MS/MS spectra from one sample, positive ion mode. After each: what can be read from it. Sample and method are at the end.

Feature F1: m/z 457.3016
116.0705 100 C5H10NO2+
229.1545 82 C11H21N2O3+
86.0964 44 C5H12N+
70.0654 8 C4H8N+
230.1579 5
117.0740 2
87.0440 2
110.0713 2
Interpretation: Ion formula C22H41N4O6+; adduct and structure open. Likely class: Carboxylic acids and derivatives. Retention time: 0.9 min.

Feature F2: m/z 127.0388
109.0284 100 C6H5O2+ (loss of H2O)
81.0336 36 C5H5O+ (loss of CH2O2)
84.9597 24
127.0390 13 C6H7O3+ (precursor)
102.9702 6
110.0318 4
69.0337 3
56.9652 3
120.9808 3
53.0390 1
110.0237 1
99.0440 1
82.0369 1
71.0494 1
Interpretation: Ion formula C6H7O3+; adduct and structure open. Retention time: 0.9 min.

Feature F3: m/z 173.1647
86.0964 100 C5H12N+ (loss of C4H9NO)
156.1382 69 C9H18NO+ (loss of NH3)
173.1647 57 C9H21N2O+ (precursor)
72.0809 12 C4H10N+
100.0756 8 C5H10NO+ (loss of C4H11N)
103.1229 8 C5H15N2+ (loss of C4H6O)
71.0493 7 C4H7O+
57.0703 4 C4H9+
87.0996 3
157.1417 3
114.0913 3
69.0701 3
85.0647 2
88.0757 2
131.1177 1
Interpretation: Ion formula C9H21N2O+; adduct and structure open. Likely class: Carboximidic acids and derivatives. Retention time: 0.5 min.

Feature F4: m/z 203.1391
158.1175 100 C8H16NO2+ (loss of CH3NO)
86.0964 65 C5H12N+
132.1018 29 C6H14NO2+ (loss of C3H5NO)
72.0810 14 C4H10N+
138.0548 14
144.0654 10 C6H10NO3+ (loss of C3H9N)
98.0963 9 C6H12N+
90.0549 9 C3H8NO2+
157.1335 8 C8H17N2O+ (loss of CH2O2)
102.0549 8 C4H8NO2+
88.0393 8 C3H6NO2+
130.0498 7 C5H8NO3+ (loss of C4H11N)
144.1017 7 C7H14NO2+ (loss of C2H5NO)
126.0548 6 C6H8NO2+ (loss of C3H11NO)
98.0600 5 C5H8NO+
84.0444 5 C4H6NO+
69.0701 5 C5H9+
203.1389 4 C9H19N2O3+ (precursor)
116.0706 4 C5H10NO2+ (loss of C4H9NO)
84.0808 4 C5H10N+
70.0653 4
148.0602 3
Interpretation: Ion C9H19N2O3+, likely [M+H]+ of C9H18N2O3; structure open. Likely class: Carboxylic acids and derivatives. Retention time: 0.5 min.
Possible structures for C9H18N2O3 [M+H]+ (probability): Ala-Leu, CC(C)CC(NC(=O)C(C)N)C(=O)O, p=7% | 2-(3-aminopropanoylamino)-3-methylpentanoic acid, CCC(C)C(NC(=O)CCN)C(=O)O, p=5% | Ala-Ile, CCC(C)C(NC(=O)C(C)N)C(=O)O, p=4% | other, p=84%

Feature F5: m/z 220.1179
90.0550 100 C3H8NO2+
70.0654 77
220.1181 37 C9H18NO5+ (precursor)
202.1073 34 C9H16NO4+ (loss of H2O)
184.0968 22 C9H14NO3+ (loss of 2 H2O)
116.0342 16 C4H6NO3+
124.0756 12 C7H10NO+ (loss of C2H8O4)
72.0810 11
72.0446 8 C3H6NO+
87.0440 8
103.0753 7 C5H11O2+
85.0649 7 C5H9O+
98.0236 7 C4H4NO2+
142.0863 7 C7H12NO2+ (loss of C2H6O3)
203.0223 6
132.1018 6
71.0687 6
86.0964 6 C5H12N+
69.0702 4 C5H9+
95.0492 4 C6H7O+
60.0448 4
136.0616 4
Interpretation: Level 3: C9H17NO5 | [M+H]+ | pantothenic acid or isomer | CC(C)(CO)C(O)C(=O)NCCC(=O)O. Compound class: Organic oxygen compounds > Organooxygen compounds. Retention time: 0.6 min.

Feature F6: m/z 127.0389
109.0284 100 C6H5O2+ (loss of H2O)
81.0336 35 C5H5O+ (loss of CH2O2)
84.9598 21
127.0390 13 C6H7O3+ (precursor)
102.9702 5
110.0318 4
69.0338 3
56.9652 3
120.9807 2
53.0390 1
110.0237 1
71.0494 1
99.0441 1
82.0369 1
Interpretation: Ion formula C6H7O3+; adduct and structure open. Retention time: 0.8 min.

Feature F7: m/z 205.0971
188.0705 100 C11H10NO2+ (loss of NH3)
146.0599 77 C9H8NO+ (loss of C2H5NO)
144.0807 13 C10H10N+ (loss of CH3NO2)
159.0916 9 C10H11N2+ (loss of CH2O2)
118.0650 8 C8H8N+ (loss of C3H5NO2)
189.0738 5
132.0807 5 C9H10N+ (loss of C2H3NO2)
170.0599 4 C11H8NO+ (loss of H2O + NH3)
147.0634 3
205.0968 1 C11H13N2O2+ (precursor)
142.0652 1 C10H8N+ (loss of CH5NO2)
130.0652 1 C9H8N+ (loss of C2H5NO2)
143.0729 1
Interpretation: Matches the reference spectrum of Tryptophan. Formula C11H12N2O2, ion [M+H]+, structure NC(Cc1c[nH]c2ccccc12)C(=O)O. Could also be O=C(O)CNCc1c[nH]c2ccccc12. Belongs to Organoheterocyclic compounds / Indoles and derivatives. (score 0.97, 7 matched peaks). Retention time: 0.9 min.

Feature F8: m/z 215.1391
116.0705 100 C5H10NO2+ (loss of C5H9NO)
72.0810 52 C4H10N+ valine immonium
70.0654 10 C4H8N+ pyrrolinium (proline/pyrrolidine immonium)
215.1391 10 C10H19N2O3+ (precursor)
55.0547 3 C4H7+
117.0739 2
86.0964 2 C5H12N+
156.1383 2
Interpretation: [M+H]+, C10H18N2O3, CC(C)C(N)C(=O)N1CCCC1C(=O)O, Valylproline [level 2]. (Organic acids and derivatives / Carboxylic acids and derivatives). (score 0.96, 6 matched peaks). Retention time: 0.6 min.

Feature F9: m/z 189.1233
86.0964 100 C5H12N+
132.1018 65 C6H14NO2+ (loss of C2H3NO)
143.1178 44 C7H15N2O+ (loss of CH2O2)
87.0997 3
189.1234 3 C8H17N2O3+ (precursor)
75.0555 3
121.9660 2
71.0494 2
133.1052 2
144.1215 1
139.0751 1
Interpretation: Ion C8H17N2O3+, likely [M+H]+ of C8H16N2O3; structure open. Likely class: Carboxylic acids and derivatives. Retention time: 0.6 min.
Possible structures for C8H16N2O3 [M+H]+ (probability): Gly-Ile, CCC(C)C(NC(=O)CN)C(=O)O, p=16% | Gly-Leu, CC(C)CC(NC(=O)CN)C(=O)O, p=12% | other, p=72%

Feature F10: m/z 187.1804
86.0965 100 C5H12N+
187.1804 57 C10H23N2O+ (precursor)
170.1539 41 C10H20NO+ (loss of NH3)
146.0600 36
103.1229 10 C5H15N2+ (loss of C5H8O)
85.0648 8 C5H9O+
57.0703 7 C4H9+
118.0651 7
144.0808 7
114.0913 7 C6H12NO+ (loss of C4H11N)
87.0997 3
69.0701 3
170.0603 2
171.1573 2
102.0912 2
Interpretation: Ion formula C10H23N2O+; adduct and structure open. Likely class: Carboximidic acids and derivatives. Retention time: 1.0 min.

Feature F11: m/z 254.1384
236.1281 100 C13H18NO3+ (loss of H2O)
105.0699 45 C8H9+
87.0441 17
254.1379 8 C13H20NO4+ (precursor)
134.0965 7 C9H12N+
237.1320 5
218.1178 5 C13H16NO2+ (loss of 2 H2O)
72.0811 3
120.0807 3 C8H10N+
176.1070 3
146.0962 2 C10H12N+
131.0699 2
84.0808 2
219.1223 2
146.9933 2
132.0808 1 C9H10N+
89.0598 1
166.0860 1
106.0731 1
120.0110 1
164.1068 1 C10H14NO+ (loss of C3H6O3)
103.0388 1
Interpretation: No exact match. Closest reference: a known compound, OCC(O)C(O)C(O)CNCCc1ccccc1 ([M+H]+ 256.1543), shifted by -2.0157 (-H2). So [M+H]+ of C13H19NO4. Reads as two fewer hydrogens (one more ring or double bond). Treat the relationship as a lead only. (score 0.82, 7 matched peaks). Retention time: 0.9 min.

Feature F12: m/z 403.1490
269.1274 100 C16H17N2O2+
357.1446 98 C19H21N2O5+ (loss of CH2O2)
86.0964 80 C5H12N+
72.0810 55 C4H10N+
315.1329 48 C17H19N2O4+ (loss of C3H4O3)
254.1174 44 C16H16NO2+
338.0765 33
311.1384 29 C18H19N2O3+ (loss of C2H4O4)
298.1069 27 C17H16NO4+
116.0706 21 C5H10NO2+
84.0808 20 C5H10N+
129.1025 18 C6H13N2O+
110.0710 18
403.1484 18 C20H23N2O7+ (precursor)
70.0655 17 C4H8N+
237.0917 11 C16H13O2+
252.1019 10 C16H14NO2+
339.0815 10
189.1242 8 C8H17N2O3+
235.0751 7 C16H11O2+
229.1184 7 C10H17N2O4+
201.0863 7 C8H13N2O4+
Interpretation: Ion C20H23N2O7+, likely [M+H]+ of C20H22N2O7; structure open. Likely class: Carboxylic acids and derivatives. Retention time: 0.9 min.

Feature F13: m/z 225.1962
225.1962 100 C13H25N2O+ (precursor)
148.1120 33 C10H14N+ (loss of C3H11NO)
136.1120 28 C9H14N+ (loss of C4H11NO)
166.1226 6 C10H16NO+ (loss of C3H9N)
80.0496 2 C5H6N+
60.0812 2 C3H10N+
149.1157 1
137.1155 1
72.0811 1
70.0654 1
73.0287 1
161.1075 1
179.0704 1
Interpretation: Best ion formula, uncertain: C13H25N2O+. Retention time: 1.0 min.
Possible structures for C13H24N2O [M+H]+ (probability): CCC12CN3CC(C)(CN(C1)C3(C)C)C2O, p=11% | other, p=89%

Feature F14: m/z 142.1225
142.1226 100 C8H16NO+ (precursor)
72.0810 22 C4H10N+ (loss of C4H6O)
100.0757 21 C5H10NO+ (loss of C3H6)
71.0494 16 C4H7O+ (loss of C4H9N)
113.9636 14
88.0757 8 C4H10NO+ (loss of C4H6)
86.0964 8 C5H12N+ (loss of C3H4O)
55.0547 5 C4H7+ (loss of C4H9NO)
95.0603 5
72.9374 5
86.0601 4 C4H8NO+ (loss of C4H8)
131.9742 4
119.0186 3
69.0701 3 C5H9+ (loss of C3H7NO)
123.0554 3
56.9427 2
84.0809 2 C5H10N+ (loss of C3H6O)
74.0602 2 C3H8NO+ (loss of C5H8)
125.0234 2
96.0685 2
90.9477 2
118.0860 2
Interpretation: Ion formula C8H16NO+; adduct and structure open. Possibly formed in the source. Retention time: 0.4 min.

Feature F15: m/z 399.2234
73.0287 100 C3H5O2+
89.0597 91 C4H9O2+
133.0860 50 C6H13O3+
110.0718 15
86.0970 10
70.0656 6
188.0711 6
147.0657 5 C6H11O4+
177.1123 5 C8H17O4+
84.0811 5
116.0708 5
127.0329 5
101.0600 5 C5H9O2+
85.1016 5 C6H13+
200.0912 4
72.0813 4
87.0440 4
111.0441 4
57.0705 4
129.0553 3
104.1070 3
71.0860 3
Interpretation: Ion C17H35O10+, likely [M+H]+ of C17H34O10; structure open. Retention time: 0.8 min.
Possible structures for C17H34O10 [M+H]+ (probability): O=COCCOCCOCCOCCOCCOCCOCCOCCO (in silico), p=17% | O=C(O)CCOCCOCCOCCOCCOCCOCCOCCO, p=15% | other, p=68%

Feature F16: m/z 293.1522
155.1179 100 C8H15N2O+
70.0654 76 C4H8N+
201.1233 65 C9H17N2O3+ (loss of C3H8OS)
229.1547 48 C11H21N2O3+ (loss of CH4OS)
293.1528 38 C12H25N2O4S+ (precursor)
127.1230 27 C7H15N2+
86.0964 22 C5H12N+
72.0810 19 C4H10N+
88.0394 7 C3H6NO2+
94.0651 6 C6H8N+
84.0809 6 C5H10N+
84.0445 6 C4H6NO+
120.0806 6 C8H10N+
144.0810 5 C10H10N+
110.0714 5
246.1342 5
122.0966 5 C8H12N+
116.0705 5 C5H10NO2+
183.1494 4 C10H19N2O+
105.0695 4
154.0860 3
88.0759 3
Interpretation: C12H25N2O4S+ fits the precursor and fragments; [M+H]+ of C12H24N2O4S. Structure not assigned. Retention time: 0.7 min.

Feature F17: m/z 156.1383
156.1384 100 C9H18NO+ (precursor)
85.0648 22 C5H9O+ (loss of C4H9N)
72.0810 15 C4H10N+ (loss of C5H8O)
114.0913 13 C6H12NO+ (loss of C3H6)
57.0703 12 C4H9+ (loss of C5H9NO)
102.0913 8 C5H12NO+ (loss of C4H6)
97.0283 4
86.0965 4 C5H12N+ (loss of C4H6O)
110.0714 3
71.0494 3 C4H7O+ (loss of C5H11N)
55.0547 3 C4H7+
115.9640 2
110.0600 2
132.1019 2
98.0965 2 C6H12N+ (loss of C3H6O)
74.9310 2
84.0808 2 C5H10N+ (loss of C4H8O)
56.9652 1
72.9373 1
113.9635 1
69.0702 1 C5H9+ (loss of C4H9NO)
70.0653 1 C4H8N+ (loss of C5H10O)
Interpretation: Ion formula C9H18NO+; adduct and structure open. Retention time: 0.6 min.

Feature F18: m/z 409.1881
188.0706 100 C11H10NO2+
205.0973 32 C11H13N2O2+
146.0600 18 C9H8NO+
72.0811 6 C4H10N+
70.0654 6 C4H8N+
136.0759 5 C8H10NO+
120.0811 4 C8H10N+
86.0965 4 C5H12N+
189.0738 4
159.0920 2
84.0445 2
409.1928 2
144.0808 1
84.0812 1
182.0804 1
132.0807 1
127.0324 1
Interpretation: Ion formula C22H25N4O4+; adduct and structure open. Likely class: Indoles and derivatives. Retention time: 0.8 min.
Possible structures for C11H12N2O2 [2M+H]+ (probability): Tryptophan, NC(Cc1c[nH]c2ccccc12)C(=O)O, p=30% | other, p=70%

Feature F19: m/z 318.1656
86.0965 100 C5H12N+
159.0764 93 C6H11N2O3+
141.0658 93 C6H9N2O2+
187.0714 72 C7H11N2O4+
132.1019 55 C6H14NO2+
72.0811 31 C4H10N+
102.0549 24 C4H8NO2+
70.0654 22 C4H8N+
84.0445 20 C4H6NO+
124.0394 18 C6H6NO2+
173.1285 15 C8H17N2O2+
201.1230 14 C9H17N2O3+
84.0808 12 C5H10N+
247.1289 11 C10H19N2O5+ (loss of C3H5NO)
243.1340 10 C11H19N2O4+ (loss of C2H5NO2)
143.1179 10 C7H15N2O+
186.0869 10 C7H12N3O3+
96.0445 8 C5H6NO+
129.1022 8 C6H13N2O+
120.0806 7 C8H10N+
169.0610 7 C7H9N2O3+
88.0393 7 C3H6NO2+
Interpretation: Ion C13H24N3O6+, likely [M+H]+ of C13H23N3O6; structure open. Retention time: 0.7 min.

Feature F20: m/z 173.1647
156.1384 100 C9H18NO+ (loss of NH3)
72.0810 44 C4H10N+
173.1648 24 C9H21N2O+ (precursor)
85.0648 8 C5H9O+ (loss of C4H12N2)
114.0913 6 C6H12NO+ (loss of C3H9N)
157.1418 6
57.0703 6 C4H9+
102.0914 2
89.1074 2
86.0965 1
149.9402 1
73.0844 1
Interpretation: Ion C9H21N2O+, likely [M+H]+ of C9H20N2O; structure open. Likely class: Carboximidic acids and derivatives. Retention time: 0.7 min.

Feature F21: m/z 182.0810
136.0756 100 C8H10NO+ (loss of CH2O2)
123.0439 40 C7H7O2+ (loss of C2H5NO)
165.0545 40 C9H9O3+ (loss of NH3)
119.0490 24 C8H7O+ (loss of CH5NO2)
147.0439 20 C9H7O2+ (loss of H2O + NH3)
91.0541 7 C7H7+ (loss of C2H5NO3)
128.0191 6
95.0602 5
137.0790 5
182.0807 4 C9H12NO3+ (precursor)
95.0491 3 C6H7O+ (loss of C3H5NO2)
112.0868 3
142.0347 3
166.0580 2
117.9903 2
124.0472 2
136.0010 1
72.0809 1
148.0471 1
100.0242 1
121.0648 1 C8H9O+ (loss of CH3NO2)
164.1181 1
Interpretation: C9H11NO3, seen as [M+H]+. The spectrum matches Tyrosine, NC(Cc1ccc(O)cc1)C(=O)O (MSI level 2). Class: Organic acids and derivatives > Carboxylic acids and derivatives. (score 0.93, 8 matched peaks). Retention time: 0.3 min.

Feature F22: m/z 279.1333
116.0705 100 C5H10NO2+
136.0756 95 C8H10NO+ tyrosine immonium
70.0654 16 C4H8N+ pyrrolinium (proline/pyrrolidine immonium)
279.1333 14 C14H19N2O4+ (precursor)
119.0490 6 C8H7O+
114.0550 4 C5H8NO2+
147.0439 4 C9H7O2+
91.0541 4 C7H7+ benzyl/tropylium
137.0791 4
262.1067 4 C14H16NO4+ (loss of NH3)
117.0739 2
121.0647 2 C8H9O+
234.1120 1 C13H16NO3+ (loss of CH3NO)
Interpretation: Neutral formula C14H18N2O4 ([M+H]+); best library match tyrosyl-proline, SMILES C1CC(C(=O)O)N(C(=O)C(N)Cc2ccc(O)cc2)C1. (Organic acids and derivatives / Carboxylic acids and derivatives). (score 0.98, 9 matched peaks). Retention time: 0.6 min.

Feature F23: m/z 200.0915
165.0546 100 C9H9O3+ (loss of H2O + NH3)
183.0651 89 C9H11O4+ (loss of NH3)
137.0597 46 C8H9O2+ (loss of CH5NO2)
94.0651 37
200.0920 36 C9H14NO4+ (precursor)
123.0439 24 C7H7O2+ (loss of C2H7NO2)
128.9507 21
146.9613 16
182.0811 12 C9H12NO3+ (loss of H2O)
136.0759 12
109.0647 9 C7H9O+ (loss of C2H5NO3)
154.0860 9 C8H12NO2+ (loss of CH2O2)
95.0490 9 C6H7O+
120.0568 8
74.0966 8
84.0809 8
176.9823 7
158.9610 7
111.0806 7 C7H11O+ (loss of C2H3NO3)
155.9745 7
86.0965 6
140.0701 6
Interpretation: Ion formula C9H14NO4+; adduct and structure open. Retention time: 0.8 min.

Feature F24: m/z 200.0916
100.0756 100
165.0546 96 C9H9O3+ (loss of H2O + NH3)
183.0651 79 C9H11O4+ (loss of NH3)
94.0651 56
137.0597 42 C8H9O2+ (loss of CH5NO2)
200.0916 37 C9H14NO4+ (precursor)
123.0439 24 C7H7O2+ (loss of C2H7NO2)
86.0964 22
110.9391 17
74.0238 17
154.0862 16 C8H12NO2+ (loss of CH2O2)
136.0754 16
84.0808 15
128.9507 15
182.0811 13 C9H12NO3+ (loss of H2O)
151.9834 13
72.0810 12
140.0705 10
146.9611 10
70.0654 9
101.0789 9
95.0491 7 C6H7O+
Interpretation: Ion formula C9H14NO4+; adduct and structure open. Retention time: 0.6 min.

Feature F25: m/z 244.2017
72.0810 100 C4H10N+
128.1069 61 C7H14NO+
89.1073 46 C4H13N2+
244.2017 46 C12H26N3O2+ (precursor)
86.0964 42 C5H12N+
203.0225 30
84.0808 16 C5H10N+
221.0331 14
185.0120 9
70.0654 8 C4H8N+
84.0445 8 C4H6NO+
129.1020 7 C6H13N2O+
156.1018 7 C8H14NO2+ (loss of C4H12N2)
132.1020 7 C6H14NO2+
131.1180 6 C6H15N2O+
116.0705 4 C5H10NO2+
145.1333 4 C7H17N2O+ (loss of C5H9NO)
114.0911 4
227.1757 4
180.0656 4
226.1912 4
197.1282 3
Interpretation: Ion C12H26N3O2+, likely [M+H]+ of C12H25N3O2; structure open. Likely class: Carboxylic acids and derivatives. Retention time: 0.7 min.
Possible structures for C12H25N3O2 [M+H]+ (probability): CC(=O)NC(CC(C)C)C(=O)NCCCCN (in silico), p=12% | CCC(C)C(NC(C)=O)C(=O)NCCCCN (in silico), p=6% | other, p=82%

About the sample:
Source given for the study: environmental samples
Mass spectrometer: Q Exactive
Preparation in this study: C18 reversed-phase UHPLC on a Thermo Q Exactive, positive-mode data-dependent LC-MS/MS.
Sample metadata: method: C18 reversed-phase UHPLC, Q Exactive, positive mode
Data set: EMP 500 Metabolomics
Tags: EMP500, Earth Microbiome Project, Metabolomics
